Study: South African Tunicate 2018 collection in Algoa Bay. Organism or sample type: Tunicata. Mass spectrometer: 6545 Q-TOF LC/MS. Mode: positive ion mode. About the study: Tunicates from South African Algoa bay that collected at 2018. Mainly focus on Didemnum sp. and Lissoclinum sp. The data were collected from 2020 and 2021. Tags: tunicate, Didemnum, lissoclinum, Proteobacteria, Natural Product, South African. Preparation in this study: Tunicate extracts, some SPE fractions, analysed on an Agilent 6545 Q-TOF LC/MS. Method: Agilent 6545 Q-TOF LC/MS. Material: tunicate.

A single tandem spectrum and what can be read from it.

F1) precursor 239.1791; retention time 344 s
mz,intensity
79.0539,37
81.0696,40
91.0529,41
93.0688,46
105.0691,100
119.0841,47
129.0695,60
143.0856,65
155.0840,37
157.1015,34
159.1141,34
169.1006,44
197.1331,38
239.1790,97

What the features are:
F1 (239.1791): The ion is C18H23+.
Peak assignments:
- 79.0539 = C6H7+
- 81.0696 = C6H9+
- 105.0691 = C8H9+
- 129.0695 = C10H9+
- 143.0856 = C11H11+ (loss of C7H12)
- 157.1015 = C12H13+ (loss of C6H10)
- 169.1006 = C13H13+ (loss of C5H10)
- 197.1331 = C15H17+ (loss of C3H6)
- 239.1790 = C18H23+ precursor
